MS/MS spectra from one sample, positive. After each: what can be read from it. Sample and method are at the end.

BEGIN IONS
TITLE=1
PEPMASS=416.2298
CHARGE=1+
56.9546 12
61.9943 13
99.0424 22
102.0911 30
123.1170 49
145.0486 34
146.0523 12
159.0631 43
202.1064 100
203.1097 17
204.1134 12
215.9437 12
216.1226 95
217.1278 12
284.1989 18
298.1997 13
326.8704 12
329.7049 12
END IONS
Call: C20H34NO8+; most likely C20H33NO8 as [M+H]+. No structure assigned. Estimated probability 0.92. Elutes at 3.2 min.
Structure candidates for C20H33NO8 [M+H]+, most likely first: COC(=O)CCC(=O)OCCN1C(C)(C)CC(OC(=O)CCC(=O)O)CC1(C)C (in silico) 0.17; none of these 0.83
Annotated peaks: m/z 99.0424 C5H7O2+; m/z 102.0911 C5H12NO+; m/z 123.1170 C9H15+; m/z 145.0486 C6H9O4+; m/z 159.0631 C7H11O4+; m/z 202.1064 C9H16NO4+; m/z 216.1226 C10H18NO4+; m/z 284.1989 C19H26NO+; m/z 298.1997 C16H28NO4+

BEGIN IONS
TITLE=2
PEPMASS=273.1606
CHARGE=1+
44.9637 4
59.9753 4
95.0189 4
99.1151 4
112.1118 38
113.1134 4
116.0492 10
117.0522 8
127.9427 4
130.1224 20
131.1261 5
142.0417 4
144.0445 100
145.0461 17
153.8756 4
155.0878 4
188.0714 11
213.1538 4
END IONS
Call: Best structure, with high confidence: 2-piperidin-1-ylethyl 1H-indole-3-carboxylate, O=C(OCCN1CCCCC1)c1c[nH]c2ccccc12 (C16H20N2O2, [M+H]+). Class: Indoles and derivatives. Estimated probability 1.00. Elutes at 3.3 min.
Structure candidates for C16H20N2O2 [M+H]+, most likely first: 2-piperidin-1-ylethyl 1H-indole-3-carboxylate, O=C(OCCN1CCCCC1)c1c[nH]c2ccccc12 1.00; none of these 0.00
Annotated peaks: m/z 112.1118 C7H14N+ from *CCN1CCCCC1; m/z 116.0492 C8H6N+ from *c1c[nH]c2ccccc12; m/z 130.1224 C7H16NO+ from *OCCN1CCCCC1; m/z 144.0445 C9H6NO+ from *C(=O)c1c[nH]c2ccccc12; m/z 188.0714 C11H10NO2+ from *CCOC(=O)c1c[nH]c2ccccc12

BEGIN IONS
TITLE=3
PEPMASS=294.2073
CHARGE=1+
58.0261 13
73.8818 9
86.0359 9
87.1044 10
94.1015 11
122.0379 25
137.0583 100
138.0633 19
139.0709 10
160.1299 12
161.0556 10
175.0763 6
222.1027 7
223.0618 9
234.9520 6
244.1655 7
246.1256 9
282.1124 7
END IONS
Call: The ion is C17H28NO3+. Class: Phenols. Estimated probability 0.96. Elutes at 5.1 min.
Annotated peaks: m/z 137.0583 C8H9O2+

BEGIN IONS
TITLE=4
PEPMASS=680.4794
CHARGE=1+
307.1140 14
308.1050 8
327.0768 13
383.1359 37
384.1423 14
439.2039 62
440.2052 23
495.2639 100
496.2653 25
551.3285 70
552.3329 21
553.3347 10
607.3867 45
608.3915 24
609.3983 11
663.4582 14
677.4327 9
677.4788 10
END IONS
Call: The ion is C42H67NO4P+. Class: Organic phosphoric acids and derivatives. Estimated probability 0.94. Elutes at 7.9 min.
Annotated peaks: m/z 307.1140 C23H15O+; m/z 383.1359 C22H24O4P+; m/z 439.2039 C26H32O4P+; m/z 495.2639 C30H40O4P+; m/z 551.3285 C34H48O4P+; m/z 607.3867 C38H56O4P+ (loss of C4H11N); m/z 608.3915 C37H55NO4P+ (loss of C5H12); m/z 609.3983 C38H58O4P+ (loss of C4H9N); m/z 663.4582 C42H64O4P+ (loss of NH3)

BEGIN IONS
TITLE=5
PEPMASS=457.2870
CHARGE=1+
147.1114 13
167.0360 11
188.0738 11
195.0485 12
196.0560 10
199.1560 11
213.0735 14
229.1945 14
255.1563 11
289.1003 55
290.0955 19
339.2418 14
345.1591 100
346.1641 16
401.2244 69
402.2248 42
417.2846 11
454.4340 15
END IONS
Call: The ion is C28H42O3P+. Another ion of the same compound would help confirm this. Estimated probability 0.94. Elutes at 7.6 min.
Annotated peaks: m/z 229.1945 C17H25+; m/z 289.1003 C16H18O3P+; m/z 345.1591 C20H26O3P+; m/z 401.2244 C24H34O3P+ (loss of C4H8)

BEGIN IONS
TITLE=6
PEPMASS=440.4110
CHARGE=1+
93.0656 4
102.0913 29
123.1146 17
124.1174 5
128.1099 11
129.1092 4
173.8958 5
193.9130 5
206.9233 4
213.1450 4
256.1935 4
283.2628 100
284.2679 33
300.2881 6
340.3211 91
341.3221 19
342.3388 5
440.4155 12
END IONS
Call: C27H54NO3+; most likely C27H53NO3 as [M+H]+. No structure assigned. Class: Fatty Acyls. Estimated probability 0.93. Elutes at 6.0 min.
Structure candidates for C27H53NO3 [M+H]+, most likely first: CCCCCCCCCCCCCCCC(=O)OCCN1C(C)(C)CC(O)CC1(C)C (in silico) 0.21; none of these 0.79
Annotated peaks: m/z 102.0913 C5H12NO+; m/z 123.1146 C9H15+; m/z 283.2628 C18H35O2+; m/z 300.2881 C18H38NO2+; m/z 340.3211 C21H42NO2+; m/z 342.3388 C21H44NO2+ (loss of C6H10O)

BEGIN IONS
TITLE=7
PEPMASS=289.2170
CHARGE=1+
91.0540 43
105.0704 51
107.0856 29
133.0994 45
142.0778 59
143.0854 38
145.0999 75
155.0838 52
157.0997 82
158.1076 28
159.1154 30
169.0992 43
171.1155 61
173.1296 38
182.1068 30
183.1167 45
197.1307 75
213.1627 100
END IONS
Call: The ion is C19H29O2+. Class: Steroids and steroid derivatives. Estimated probability 0.99. Elutes at 5.0 min.
Structure candidates for C19H28O2 [M+H]+, most likely first: Dehydroepiandrosterone, CC12CCC3C(CC=C4CC(O)CCC43C)C1CCC2=O 0.07; CC12CCC3C(CC=C4CCC(O)CC43C)C1CCC2=O 0.05; 3beta-Hydroxy-5-androsten-16-one, CC12CCC3C(CC=C4CC(O)CCC43C)C1CC(=O)C2 0.04; none of these 0.84
Annotated peaks: m/z 91.0540 C7H7+; m/z 105.0704 C8H9+; m/z 107.0856 C8H11+; m/z 133.0994 C10H13+; m/z 143.0854 C11H11+; m/z 145.0999 C11H13+; m/z 155.0838 C12H11+; m/z 157.0997 C12H13+; m/z 159.1154 C12H15+; m/z 171.1155 C13H15+; m/z 213.1627 C16H21+ (loss of C3H8O2)

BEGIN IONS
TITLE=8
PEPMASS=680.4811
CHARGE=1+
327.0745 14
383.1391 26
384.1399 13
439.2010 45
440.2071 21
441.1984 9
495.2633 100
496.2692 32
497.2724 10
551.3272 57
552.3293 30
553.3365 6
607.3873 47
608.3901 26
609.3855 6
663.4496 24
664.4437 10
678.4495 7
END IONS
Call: The ion is C42H67NO4P+. Class: Organic phosphoric acids and derivatives. Estimated probability 0.94. Elutes at 7.9 min.
Annotated peaks: m/z 327.0745 C18H16O4P+; m/z 383.1391 C22H24O4P+; m/z 439.2010 C26H32O4P+; m/z 495.2633 C30H40O4P+; m/z 551.3272 C34H48O4P+; m/z 553.3365 C34H50O4P+; m/z 607.3873 C38H56O4P+ (loss of C4H11N); m/z 608.3901 C37H55NO4P+ (loss of C5H12); m/z 663.4496 C42H64O4P+ (loss of NH3); m/z 664.4437 C41H63NO4P+ (loss of CH4)

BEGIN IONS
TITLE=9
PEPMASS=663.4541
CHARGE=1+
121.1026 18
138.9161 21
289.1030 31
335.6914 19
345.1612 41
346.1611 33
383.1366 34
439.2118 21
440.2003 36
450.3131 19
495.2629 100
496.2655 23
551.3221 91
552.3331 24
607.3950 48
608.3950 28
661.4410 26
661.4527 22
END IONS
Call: The ion is C42H64O4P+. Estimated probability 0.98. Elutes at 7.4 min.
Structure candidates for C42H63O4P [M+H]+, most likely first: Tris(2,4-di-tert-butylphenyl)phosphate, CC(C)(C)c1ccc(OP(=O)(Oc2ccc(C(C)(C)C)cc2C(C)(C)C)Oc2ccc(C(C)(C)C)cc2C(C)(C)C)c(C(C)(C)C)c1 0.21; tris(2,6-ditert-butylphenyl) phosphate, CC(C)(C)c1cccc(C(C)(C)C)c1OP(=O)(Oc1c(C(C)(C)C)cccc1C(C)(C)C)Oc1c(C(C)(C)C)cccc1C(C)(C)C 0.05; none of these 0.74
Annotated peaks: m/z 121.1026 C9H13+; m/z 289.1030 C23H13+; m/z 383.1366 C22H24O4P+; m/z 495.2629 C30H40O4P+; m/z 551.3221 C34H48O4P+; m/z 607.3950 C38H56O4P+ (loss of C4H8)

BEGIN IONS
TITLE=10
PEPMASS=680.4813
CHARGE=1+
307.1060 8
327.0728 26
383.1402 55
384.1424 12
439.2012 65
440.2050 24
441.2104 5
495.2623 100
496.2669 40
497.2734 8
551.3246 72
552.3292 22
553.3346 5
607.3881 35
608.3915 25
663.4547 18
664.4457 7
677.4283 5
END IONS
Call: The ion is C42H67NO4P+. Class: Organic phosphoric acids and derivatives. Estimated probability 0.94. Elutes at 8.4 min.
Annotated peaks: m/z 307.1060 C16H20O4P+; m/z 383.1402 C22H24O4P+; m/z 439.2012 C26H32O4P+; m/z 495.2623 C30H40O4P+; m/z 551.3246 C34H48O4P+; m/z 607.3881 C38H56O4P+ (loss of C4H11N); m/z 608.3915 C37H55NO4P+ (loss of C5H12); m/z 663.4547 C42H64O4P+ (loss of NH3); m/z 664.4457 C41H63NO4P+ (loss of CH4)

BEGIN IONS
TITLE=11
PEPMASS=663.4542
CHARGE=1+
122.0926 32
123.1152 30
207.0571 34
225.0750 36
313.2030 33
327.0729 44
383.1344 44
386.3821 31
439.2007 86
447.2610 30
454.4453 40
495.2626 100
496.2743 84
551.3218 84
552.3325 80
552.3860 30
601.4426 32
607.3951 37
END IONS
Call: The ion is C42H64O4P+. Class: Organic phosphoric acids and derivatives. Estimated probability 0.95. Elutes at 8.5 min.
Structure candidates for C42H63O4P [M+H]+, most likely first: Tris(2,4-di-tert-butylphenyl)phosphate, CC(C)(C)c1ccc(OP(=O)(Oc2ccc(C(C)(C)C)cc2C(C)(C)C)Oc2ccc(C(C)(C)C)cc2C(C)(C)C)c(C(C)(C)C)c1 0.31; tris(2,6-ditert-butylphenyl) phosphate, CC(C)(C)c1cccc(C(C)(C)C)c1OP(=O)(Oc1c(C(C)(C)C)cccc1C(C)(C)C)Oc1c(C(C)(C)C)cccc1C(C)(C)C 0.04; tris(2,5-ditert-butylphenyl) phosphate, CC(C)(C)c1ccc(C(C)(C)C)c(OP(=O)(Oc2cc(C(C)(C)C)ccc2C(C)(C)C)Oc2cc(C(C)(C)C)ccc2C(C)(C)C)c1 0.04; none of these 0.61
Annotated peaks: m/z 123.1152 C9H15+; m/z 439.2007 C26H32O4P+; m/z 447.2610 C26H40O4P+; m/z 495.2626 C30H40O4P+; m/z 551.3218 C34H48O4P+; m/z 607.3951 C38H56O4P+ (loss of C4H8)

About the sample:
MS platform: maXis
Run type: standard
Dose: 10 µM
Extract: methanol
Dataset: NIH Pharmacologically Active Library
